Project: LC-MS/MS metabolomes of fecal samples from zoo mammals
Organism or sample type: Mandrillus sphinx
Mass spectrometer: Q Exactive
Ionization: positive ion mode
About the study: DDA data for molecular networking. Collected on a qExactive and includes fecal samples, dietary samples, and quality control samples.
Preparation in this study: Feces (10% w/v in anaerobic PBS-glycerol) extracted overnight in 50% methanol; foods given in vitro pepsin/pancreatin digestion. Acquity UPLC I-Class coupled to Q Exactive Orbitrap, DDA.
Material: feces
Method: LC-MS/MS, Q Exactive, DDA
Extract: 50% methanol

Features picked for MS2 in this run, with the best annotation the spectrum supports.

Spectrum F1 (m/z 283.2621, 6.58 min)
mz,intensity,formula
69.070,100,C5H9+
95.085,81,C7H11+ loss of C11H24O2
135.117,78,C10H15+ loss of C8H20O2
81.070,64,C6H9+
109.101,58,C8H13+ loss of C10H22O2
83.085,48,C6H11+
99.080,46,C6H11O+ loss of C12H24O
93.070,44,C7H9+ loss of C11H26O2
71.086,43,C5H11+
107.086,36,C8H11+ loss of C10H24O2
67.054,35,C5H7+
97.065,24,C6H9O+ loss of C12H26O
121.101,22,C9H13+ loss of C9H22O2
111.117,21,C8H15+ loss of C10H20O2
Annotation?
C18H35O2+; most likely C18H34O2 as [M+H]+. No structure assigned. Confidence 0.79.

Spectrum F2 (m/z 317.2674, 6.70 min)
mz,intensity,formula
149.096,100,C10H13O+ loss of C8H24O3
271.205,37,
81.070,19,C6H9+
107.049,17,C7H7O+
109.101,16,C8H13+
189.127,16,
95.085,9,C7H11+
123.117,9,C9H15+ loss of C9H22O4
147.117,9,C11H15+ loss of C7H22O4
253.195,9,
97.101,8,C7H13+
121.101,8,C9H13+ loss of C9H24O4
83.086,8,C6H11+
163.112,7,C11H15O+ loss of C7H22O3
What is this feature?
C18H37O4+; most likely C18H36O4 as [M+H]+. No structure assigned. Confidence 1.00.
Possible structures for C18H36O4 [M+H]+ (probability): 9,10-Dihydroxystearic acid, CCCCCCCCC(O)C(O)CCCCCCCC(=O)O: 0.20 | not listed: 0.80

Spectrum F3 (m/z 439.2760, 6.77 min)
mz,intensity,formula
439.277,100,C21H40N2NaO6+ precursor
352.245,48,C18H35NNaO4+ loss of C3H5NO2
128.032,42,C3H7NNaO3+
421.267,18,C21H38N2NaO5+ loss of H2O
110.021,5,C3H5NNaO2+
334.236,4,C18H33NNaO3+ loss of C3H7NO3
357.146,4,
377.279,3,
227.064,2,C7H12N2NaO5+
209.053,1,
140.032,1,
95.085,1,
107.085,1,
166.061,1,
Which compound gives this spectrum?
C21H40N2NaO6+; most likely C21H40N2O6 as [M+Na]+. No structure assigned. Likely class: Carboxylic acids and derivatives. Confidence 0.99.
Possible structures for C21H40N2O6 [M+Na]+ (probability): CCCCCCCCCCCCCC(O)CC(=O)NCC(=O)NC(CO)C(=O)O (in silico): 0.07 | CC(C)CCCCCCCCCCC(O)CC(=O)NCC(=O)NC(CO)C(=O)O (in silico): 0.05 | not listed: 0.88

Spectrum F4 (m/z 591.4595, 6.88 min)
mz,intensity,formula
99.080,100,C6H11O+
71.086,90,C5H11+
459.346,59,C29H47O4+ loss of C7H16O2
141.127,43,C9H17O+
95.085,39,C7H11+
81.070,35,C6H9+
343.262,32,C23H35O2+
327.232,28,
147.117,28,C11H15+
279.231,26,C18H31O2+
135.117,25,C10H15+
161.133,24,C12H17+
145.101,24,C11H13+
151.112,23,C10H15O+
What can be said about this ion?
Best ion formula, uncertain: C36H63O6+. Confidence 0.76.

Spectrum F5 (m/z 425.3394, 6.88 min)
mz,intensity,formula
189.164,100,C14H21+
425.342,97,C29H45O2+ precursor
407.332,69,C29H43O+ loss of H2O
95.085,56,C7H11+
201.164,54,C15H21+
217.158,53,C15H21O+
133.101,49,C10H13+
231.173,49,C16H23O+ loss of C13H22O
109.101,47,C8H13+
175.148,47,C13H19+
187.148,45,C14H19+
147.117,44,C11H15+
213.163,41,C16H21+
199.147,40,C15H19+
What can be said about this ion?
Composition C29H45O2+; not identified further. Confidence 0.97.

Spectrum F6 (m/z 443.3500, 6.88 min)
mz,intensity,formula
149.096,100,C10H13O+
189.164,84,C14H21+
231.174,56,C16H23O+
175.148,50,C13H19+
249.184,46,C16H25O2+ loss of C13H22O
173.132,43,C13H17+
109.101,42,C8H13+
133.101,42,C10H13+
147.117,39,C11H15+
161.133,37,C12H17+
149.133,37,C11H17+
177.164,35,C13H21+
207.175,34,C14H23O+
213.164,32,C16H21+
Best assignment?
C29H47O3+; most likely C29H46O3 as [M+H]+. No structure assigned. Confidence 0.82.
Possible structures for C29H46O3 [M+H]+ (probability): Clerodolone, C=C(C)C1(O)CCC2CCC3(C)C(C(=O)CC4C5(C)CCC(O)C(C)(C)C5CCC43C)C21: 0.06 | CC1(C)CC2=C3CC(=O)C4C5(C)CCC(O)C(C)(C)C5CCC4(C)C3(C)CCC2C(O)C1: 0.05 | CC1(C)CCC2(O)C(=O)CC3(C)C(=CCC4C5(C)CCC(O)C(C)(C)C5CCC43C)C2C1: 0.04 | CC1(O)CCC2(C)CCC3(C)C(=CC(=O)C4C5(C)CCC(O)C(C)(C)C5CCC43C)C2C1: 0.03 | not listed: 0.82

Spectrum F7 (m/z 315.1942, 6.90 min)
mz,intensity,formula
187.112,100,C13H15O+ loss of C7H12O2
315.195,41,C20H27O3+ precursor
269.190,11,C19H25O+ loss of CH2O2
227.143,7,C16H19O+ loss of C4H8O2
199.112,6,C14H15O+ loss of C6H12O2
213.127,4,C15H17O+ loss of C5H10O2
147.080,3,C10H11O+ loss of C10H16O2
145.065,2,C10H9O+ loss of C10H18O2
251.179,2,C19H23+ loss of CH2O2 + H2O
131.085,2,C10H11+ loss of C10H16O3
273.149,2,C17H21O3+ loss of C3H6
227.177,2,
209.132,1,C16H17+ loss of C4H10O3
171.081,1,C12H11O+ loss of C8H16O2
What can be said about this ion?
[M+H]+ of 1,4a-dimethyl-9-oxo-7-propan-2-yl-3,4,10,10a-tetrahydro-2H-phenanthrene-1-carboxylic acid (C20H26O3); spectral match. CC(C)c1ccc2c(c1)C(=O)CC1C(C)(C(=O)O)CCCC21C. Compound class: Prenol lipids.

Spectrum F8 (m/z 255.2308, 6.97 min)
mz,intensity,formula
57.070,100,C4H9+ loss of C12H22O2
83.086,96,C6H11+ loss of C10H20O2
69.070,81,C5H9+ loss of C11H22O2
97.101,79,C7H13+ loss of C9H18O2
71.086,72,C5H11+ loss of C11H20O2
135.117,69,C10H15+ loss of C6H16O2
149.133,65,
121.101,58,C9H13+ loss of C7H18O2
81.070,55,C6H9+ loss of C10H22O2
113.071,53,
219.211,53,C16H27+ loss of 2 H2O
163.148,52,
95.085,51,C7H11+ loss of C9H20O2
109.101,49,C8H13+ loss of C8H18O2
What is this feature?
Composition C16H31O2+; not identified further. Likely class: Fatty Acyls. Confidence 1.00.
